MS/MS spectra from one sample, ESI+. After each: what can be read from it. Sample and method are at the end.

Spectrum(SpectrumId="F1", PrecursorCharge="1+", PrecMz=375.2504, mass=np.array([343.2245,375.2504,357.2403,344.2278,358.2423]), intensity=np.array([10000,4451,4275,1199,665]), annotation=["C20H32NaO3+ (CH4O lost)","precursor","C21H34NaO3+ (H2O lost)","",""])
Call: C21H36NaO4+; most likely C21H36O4 as [M+Na]+. No structure assigned. Confidence 0.96. RT = 5.1 min

Spectrum(SpectrumId="F2", PrecursorCharge="1+", PrecMz=369.2632, mass=np.array([137.0597,305.2104,323.2213,111.0440,306.2136,259.2053,277.2157,81.0700,95.0855,231.2107,161.0961,149.1325,147.1168,125.0597,175.1118,109.1012,161.1323,138.0629,121.1010,179.1064,163.1115,241.1949]), intensity=np.array([10000,9570,2595,1405,1230,1187,1169,918,894,679,632,628,578,553,538,525,509,502,486,469,459,450]), annotation=["C8H9O2+","C19H29O3+ (C2H8O2 lost)","C19H31O4+ (C2H6O lost)","C6H7O2+","","C18H27O+ (C3H10O4 lost)","C18H29O2+ (C3H8O3 lost)","C6H9+","C7H11+","C17H27+ (C4H10O5 lost)","C11H13O+","C11H17+","C11H15+","C7H9O2+","C12H15O+ (C9H22O4 lost)","C8H13+","C12H17+","","C9H13+","C11H15O2+ (C10H22O3 lost)","C11H15O+","C18H25+ (C3H12O5 lost)"])
Call: C21H37O5+; most likely C21H36O5 as [M+H]+. No structure assigned. Confidence 0.94. RT = 5.1 min

Spectrum(SpectrumId="F3", PrecursorCharge="1+", PrecMz=319.2626, mass=np.array([93.0699,121.1011,319.2627,107.0855,81.0700,95.0855,135.1167,79.0543,67.0545,163.1481,105.0698,119.0854,109.1011,133.1011,149.1325,177.1637,69.0701,91.0542,55.0547,83.0856,161.1324,131.0856]), intensity=np.array([10000,8975,7808,6958,5825,5469,4326,4172,4141,3516,2705,2693,2642,2458,2455,2421,2244,2085,1743,1698,1606,1543]), annotation=["C7H9+","C9H13+ (C12H22O2 lost)","precursor","C8H11+","C6H9+","C7H11+","C10H15+ (C11H20O2 lost)","C6H7+","C5H7+","C12H19+ (C9H16O2 lost)","C8H9+","C9H11+","C8H13+","C10H13+ (C11H22O2 lost)","C11H17+ (C10H18O2 lost)","C13H21+ (C8H14O2 lost)","C5H9+","C7H7+","C4H7+","C6H11+","C12H17+ (C9H18O2 lost)","C10H11+ (C11H24O2 lost)"])
Call: The ion is C21H35O2+. Confidence 1.00. RT = 5.2 min

Spectrum(SpectrumId="F4", PrecursorCharge="1+", PrecMz=382.2949, mass=np.array([71.0858,99.0803,131.0853,83.0856,117.0697,145.1013,169.1010,159.1168,141.1274,157.1013,155.0854,81.0700,93.0699,129.0697,187.1116,91.0541,143.0855,73.0650,105.0701,67.0545,349.2659,171.1163]), intensity=np.array([10000,6997,6846,6802,5957,5859,5493,5239,5103,4937,4854,4814,4724,4690,4644,4553,4456,4302,4155,3931,3918,3386]), annotation=["C5H11+","C6H11O+","C10H11+","C6H11+","C9H9+","C11H13+","C13H13+","C12H15+","C9H17O+","C12H13+","C12H11+","C6H9+","C7H9+","C10H9+","C13H15O+ (C9H25NO3 lost)","C7H7+","C11H11+","C4H9O+","C8H9+","C5H7+","","C13H15+"])
Call: Best ion formula, uncertain: C22H40NO4+. Confidence 0.83. RT = 5.2 min

Spectrum(SpectrumId="F5", PrecursorCharge="1+", PrecMz=259.2052, mass=np.array([175.1481,259.2052,119.0855,159.1169,161.1325,71.0494,133.1012,123.1168,201.1637,145.1012,135.0804,69.0702,85.0649,241.1951,111.0805,185.1325,171.1170,95.0855,147.1169,105.0699,109.1013,107.0855]), intensity=np.array([10000,5791,4202,2896,2661,2405,2400,2338,2272,2244,2129,1976,1870,1573,1450,1439,1405,1385,1331,1254,1218,1215]), annotation=["C13H19+ (C5H8O lost)","precursor","C9H11+ (C9H16O lost)","C12H15+ (C6H12O lost)","C12H17+ (C6H10O lost)","C4H7O+ (C14H20 lost)","C10H13+ (C8H14O lost)","C9H15+ (C9H12O lost)","C15H21+ (C3H6O lost)","C11H13+ (C7H14O lost)","C9H11O+ (C9H16 lost)","C5H9+ (C13H18O lost)","C5H9O+ (C13H18 lost)","C18H25+ (H2O lost)","C7H11O+ (C11H16 lost)","C14H17+ (C4H10O lost)","C13H15+ (C5H12O lost)","C7H11+ (C11H16O lost)","C11H15+ (C7H12O lost)","C8H9+ (C10H18O lost)","C8H13+ (C10H14O lost)","C8H11+ (C10H16O lost)"])
Call: The ion is C18H27O+. Class: Prenol lipids. Confidence 1.00. RT = 5.2 min

Spectrum(SpectrumId="F6", PrecursorCharge="1+", PrecMz=358.3679, mass=np.array([340.3574,60.0448,358.3670,95.0857,109.1011,81.0700,83.0856,184.8887,322.3463,71.0859,57.0704,310.3462,67.0545,341.3594,80.9481,97.1011,69.0701,93.0699,123.1167,55.0548,71.0495,97.0647]), intensity=np.array([10000,9126,4094,2888,2175,2104,1476,1360,1360,1315,1301,1289,1285,1186,747,676,632,553,547,545,450,432]), annotation=["C22H46NO+ (H2O lost)","C2H6NO+","precursor","C7H11+","C8H13+","C6H9+","C6H11+","","C22H44N+ (2 H2O lost)","C5H11+","C4H9+","C21H44N+ (CH4O2 lost)","C5H7+","","","C7H13+","C5H9+","C7H9+","C9H15+","C4H7+","C4H7O+","C6H9O+"])
Call: C22H48NO2+; most likely C22H47NO2 as [M+H]+. No structure assigned. Confidence 0.98. RT = 5.3 min

Spectrum(SpectrumId="F7", PrecursorCharge="1+", PrecMz=409.2735, mass=np.array([151.0389,258.2336,175.1481,109.1012,409.2737,147.1165,161.1324,95.0855,215.1799,149.1325,81.0701,107.0855,203.1800,119.0855,69.0702,257.2259,121.1013,299.1638,105.0702,173.1326,243.2103,159.1175]), intensity=np.array([10000,4656,4358,3972,3699,2849,2805,2668,2507,2418,2319,2274,2147,2139,2074,1943,1744,1686,1604,1591,1478,1472]), annotation=["C8H7O3+","C19H30+•","C13H19+","C8H13+","precursor","C11H15+","C12H17+","C7H11+","C16H23+ (C11H14O3 lost)","C11H17+","C6H9+","C8H11+","C15H23+","C9H11+","C5H9+","C19H29+ (C8H8O3 lost)","C9H13+","C19H23O3+ (C8H14 lost)","C8H9+","C13H17+","C18H27+ (C9H10O3 lost)","C12H15+"])
Call: The ion is C27H37O3+. Confidence 0.96. RT = 5.3 min

Spectrum(SpectrumId="F8", PrecursorCharge="1+", PrecMz=335.2577, mass=np.array([205.1588,335.2577,137.0961,165.1275,85.1013,71.0858,95.0855,113.0962,81.0701,91.0542,99.0805,131.0856,133.1012,105.0700,93.0699,67.0546,303.2313,173.1328,175.1118,107.0855,109.1011,121.1012]), intensity=np.array([10000,9761,8232,6982,5166,5005,4458,3879,3774,3398,3171,3115,3083,3044,3040,2617,2512,2494,2433,2391,2303,2269]), annotation=["C14H21O+ (C7H14O2 lost)","precursor","C9H13O+ (C12H22O2 lost)","C11H17O+ (C10H18O2 lost)","C6H13+","C5H11+","C7H11+","C7H13O+","C6H9+","C7H7+","C6H11O+","C10H11+","C10H13+","C8H9+","C7H9+","C5H7+","","C13H17+ (C8H18O3 lost)","C12H15O+ (C9H20O2 lost)","C8H11+","C8H13+","C9H13+"])
Call: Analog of FA 20:4; mass difference +30.0106, +CH2O. So [M+H]+ of C21H34O3. The link is tentative. RT = 5.3 min

Spectrum(SpectrumId="F9", PrecursorCharge="1+", PrecMz=380.3157, mass=np.array([205.1586,99.0803,71.0857,347.2579,348.2632,149.0963,109.1011,95.0853,303.2324,91.0541,189.1271,119.0855,81.0701,107.0854,69.0702,83.0857,57.0704,105.0704,135.1161,67.0546,121.1007,93.0696]), intensity=np.array([10000,4014,3608,2917,2262,2112,1927,1874,1255,1158,1114,1090,1089,1060,1053,940,815,786,724,698,674,640]), annotation=["C14H21O+ (C9H21NO2 lost)","C6H11O+","C5H11+","","","C10H13O+","C8H13+","C7H11+","C20H31O2+ (C3H11NO lost)","C7H7+","C13H17O+ (C10H25NO2 lost)","C9H11+","C6H9+","C8H11+","C5H9+","C6H11+","C4H9+","C8H9+","C10H15+","C5H7+","C9H13+","C7H9+"])
Call: The ion is C23H42NO3+. Confidence 0.94. RT = 5.3 min

Spectrum(SpectrumId="F10", PrecursorCharge="1+", PrecMz=659.4302, mass=np.array([109.1012,119.0855,157.1012,147.0804,67.0545,135.0804,149.0961,145.1012,107.0855,171.1169,121.1011,133.1011,159.0806,161.0963,105.0699,93.0699,213.1272,195.1170,131.0857,197.1327,143.0855,81.0700]), intensity=np.array([10000,1350,1241,1196,1143,1135,1000,898,842,801,798,788,770,769,758,754,705,686,628,610,608,578]), annotation=["C8H13+","C9H11+","C12H13+","C10H11O+","C5H7+","C9H11O+","C10H13O+","C11H13+","C8H11+","C13H15+","C9H13+","C10H13+","C11H11O+","C11H13O+","C8H9+","C7H9+","C15H17O+","C15H15+","C10H11+","C15H17+","C11H11+","C6H9+"])
Call: Fucoxanthin, C42H58O6, [M+H]+, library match (level 2). SMILES CC(=O)OC1CC(C)(C)C(=C=CC(C)=CC=CC(C)=CC=CC=C(C)C=CC=C(C)C(=O)CC23OC2(C)CC(O)CC3(C)C)C(C)(O)C1 A positional isomer or stereoisomer could give the same spectrum. RT = 5.3 min

Spectrum(SpectrumId="F11", PrecursorCharge="1+", PrecMz=584.4731, mass=np.array([89.0597,133.0859,71.0857,57.0704,177.1123,85.1013,282.2778,371.2286,283.2827,87.0444,73.0652,285.2793,447.3475,117.0914,300.3077]), intensity=np.array([10000,5601,2646,2174,1501,1276,912,784,667,596,566,434,425,408,366]), annotation=["C4H9O2+","C6H13O3+","C5H11+","C4H9+","C8H17O4+","C6H13+","","","","C4H7O2+","C4H9O+","C18H37O2+","","C6H13O2+",""])
Call: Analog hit: Polidocanol | CCCCCCCCCCCCOCCOCCOCCOCCOCCOCCOCCOCCOCCO | [M+NH4]+ | delta -15.9949 | -O. That gives C30H62O9 ([M+NH4]+). Reads as one oxygen fewer (a deoxy form). The link is tentative. RT = 5.4 min

Spectrum(SpectrumId="F12", PrecursorCharge="1+", PrecMz=400.3057, mass=np.array([73.0650,319.2266,351.2539,165.1276,229.1801,197.1541,147.1166,81.0700,215.1643,109.1014,301.2156,119.0854,121.1013,95.0856,137.0962,291.2308,71.0495,73.0286]), intensity=np.array([10000,3044,2722,2247,1554,1539,1506,1185,825,625,619,616,566,517,506,497,494,304]), annotation=["C4H9O+","C20H31O3+ (C2H11NO2 lost)","C21H35O4+ (CH7NO lost)","C11H17O+","C13H25O3+ (C9H17NO2 lost)","C12H21O2+","C11H15+","C6H9+","C12H23O3+ (C10H19NO2 lost)","C8H13+","C20H29O2+ (C2H13NO3 lost)","C9H11+","C9H13+","C7H11+","C9H13O+","C19H31O2+ (C3H11NO3 lost)","C4H7O+",""])
Call: C22H42NO5+; most likely C22H38O5 as [M+NH4]+. No structure assigned. Confidence 0.94. RT = 5.4 min

Spectrum(SpectrumId="F13", PrecursorCharge="1+", PrecMz=363.2892, mass=np.array([363.2895,179.1430,151.1118,123.0804,89.0598,151.0966,57.0703,71.0859,307.2263,331.2634,81.0702,69.0702,95.0854,109.1012,109.0649,121.1013,85.1014,133.0856,107.0854,99.0804,73.0286,133.1011]), intensity=np.array([10000,4636,3247,2161,1917,1743,1020,975,742,709,674,642,568,563,555,540,438,422,361,352,314,314]), annotation=["precursor","C12H19O+ (C11H20O2 lost)","C10H15O+","C8H11O+","","","C4H9+","C5H11+","C19H31O3+ (C4H8 lost)","C22H35O2+ (CH4O lost)","C6H9+","C5H9+","C7H11+","C8H13+","C7H9O+","C9H13+","C6H13+","","C8H11+","C6H11O+","C3H5O2+","C10H13+"])
Call: The ion is C23H39O3+. Confidence 0.93. RT = 5.5 min

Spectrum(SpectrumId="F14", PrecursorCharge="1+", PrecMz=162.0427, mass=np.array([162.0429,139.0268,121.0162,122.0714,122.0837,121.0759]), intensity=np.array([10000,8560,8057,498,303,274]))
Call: No annotation. RT = 5.7 min

Spectrum(SpectrumId="F15", PrecursorCharge="1+", PrecMz=183.0863, mass=np.array([69.0338,113.9637,131.9743,83.0493,85.0285,111.0442,99.0442,159.9692,57.0340,141.9587,129.0547,61.0289,87.0442,72.9374,147.0652,118.9676,90.9477,103.0391,55.0548,59.0609,72.0810,71.0494]), intensity=np.array([10000,8511,3635,2507,1987,1780,1764,1550,1376,1346,1151,1147,1014,939,883,739,609,579,528,522,434,425]), annotation=["C4H5O+ (C2H10O5 lost)","","","C5H7O+ (CH8O5 lost)","C4H5O2+ (C2H10O4 lost)","C6H7O2+ (H8O4 lost)","C5H7O2+ (CH8O4 lost)","","C3H5O+ (C3H10O5 lost)","","C6H9O3+ (3 H2O lost)","C2H5O2+ (C4H10O4 lost)","C4H7O2+ (C2H8O4 lost)","","C6H11O4+ (2 H2O lost)","","","C4H7O3+ (C2H8O3 lost)","C4H7+ (C2H8O6 lost)","","","C4H7O+ (C2H8O5 lost)"])
Call: C6H15O6+; most likely C6H14O6 as [M+H]+. No structure assigned. Confidence 1.00. RT = 5.7 min.
Chance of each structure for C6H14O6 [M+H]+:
  0.47 Mannitol, OCC(O)C(O)C(O)C(O)CO
  0.53 other

Spectrum(SpectrumId="F16", PrecursorCharge="1+", PrecMz=393.3000, mass=np.array([361.2740,177.1275,135.0802,69.0702,362.2755,57.0704,107.0856,172.1149,116.0529,149.0234,81.0700,121.1013,93.0701,191.1430,71.0857,150.0263,165.0909,209.1536,165.1277,95.0854,149.0959,101.0963]), intensity=np.array([10000,3020,2020,1501,1273,1157,1091,1078,913,870,867,864,798,739,721,615,382,358,356,339,327,312]), annotation=["C23H37O3+ (CH4O lost)","C12H17O+","C9H11O+","C5H9+","","C4H9+","C8H11+","","","C8H5O3+","C6H9+","C9H13+","C7H9+","C13H19O+","C5H11+","","","","","","",""])
Call: The ion is C24H41O4+. Confidence 0.99. RT = 5.7 min

Spectrum(SpectrumId="F17", PrecursorCharge="1+", PrecMz=298.3099, mass=np.array([298.3100,256.2633,257.2672,87.0441,102.0912,70.0653,84.0807,116.1071,69.0701,57.0704,71.0858]), intensity=np.array([10000,3779,1096,955,406,214,202,185,177,171,129]), annotation=["precursor","C16H34NO+ (C3H6 lost)","","","C5H12NO+ (C14H28 lost)","C4H8N+","C5H10N+","C6H14NO+ (C13H26 lost)","C5H9+","C4H9+",""])
Call: C19H40NO+; most likely C19H39NO as [M+H]+. No structure assigned. Confidence 0.94. RT = 5.9 min

Spectrum(SpectrumId="F18", PrecursorCharge="1+", PrecMz=312.3252, mass=np.array([312.3256,88.0758,57.0703,71.0858,73.0286,89.0595,71.0493,239.1472,145.1347,154.8035,90.8759,100.8790]), intensity=np.array([10000,1724,304,303,283,245,123,79,69,67,64,63]), annotation=["precursor","C4H10NO+","C4H9+","C5H11+","","","C4H7O+","","","","",""])
Call: C20H42NO+; most likely C20H41NO as [M+H]+. No structure assigned. Confidence 0.96. RT = 5.9 min.
Chance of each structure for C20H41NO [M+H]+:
  0.35 N-hexadecylbutanamide, CCCCCCCCCCCCCCCCNC(=O)CCC
  0.04 N-hexadecyl-2-methylpropanamide, CCCCCCCCCCCCCCCCNC(=O)C(C)C
  0.61 other

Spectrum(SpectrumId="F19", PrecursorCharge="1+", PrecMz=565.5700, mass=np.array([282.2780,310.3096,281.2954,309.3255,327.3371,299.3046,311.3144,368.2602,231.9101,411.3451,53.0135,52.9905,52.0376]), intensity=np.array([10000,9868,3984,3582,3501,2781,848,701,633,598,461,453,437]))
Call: No confident match or formula. RT = 6.0 min

Spectrum(SpectrumId="F20", PrecursorCharge="1+", PrecMz=429.3724, mass=np.array([165.0911,429.3696,163.1118,205.1230,57.0706,149.0958,71.0861,191.1083,106.9284,58.9234,59.9389]), intensity=np.array([10000,3809,1101,931,884,880,868,825,509,428,421]), annotation=["C10H13O2+","precursor","C11H15O+","C13H17O2+","C4H9+","C10H13O+","C5H11+","","","",""])
Call: The ion is C29H49O2+. Class: Prenol lipids. Confidence 0.98. RT = 6.1 min

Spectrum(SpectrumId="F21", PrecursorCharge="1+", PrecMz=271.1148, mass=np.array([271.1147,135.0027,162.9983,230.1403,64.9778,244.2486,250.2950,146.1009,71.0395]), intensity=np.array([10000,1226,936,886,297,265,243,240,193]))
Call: Not annotated. RT = 8.1 min

Spectrum(SpectrumId="F22", PrecursorCharge="1+", PrecMz=812.5540, mass=np.array([313.2729,57.0703,551.5040,71.0859,95.0854,109.1011,314.2765,85.1013,83.0856,81.0699,239.2368,97.1011,123.1167,539.2900,67.0546]), intensity=np.array([10000,2450,2350,2194,2062,1377,1251,1127,1075,973,947,532,531,425,423]), annotation=["C19H37O3+","C4H9+","C35H67O4+","C5H11+","C7H11+","C8H13+","","C6H13+","C6H11+","C6H9+","C16H31O+","C7H13+","C9H15+","C25H47O10S+","C5H7+"])
Call: SQDG 16:0_16:0, C41H78O12S, [M+NH4]+; sulfoquinovosyldiacylglycerol by its class-specific fragments. RT = 8.2 min

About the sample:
Source given for the study: environmental samples
Acquired on: Q Exactive
Preparation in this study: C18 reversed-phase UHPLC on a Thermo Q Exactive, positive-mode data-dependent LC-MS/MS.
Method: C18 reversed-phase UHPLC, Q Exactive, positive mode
Study: EMP 500 Metabolomics
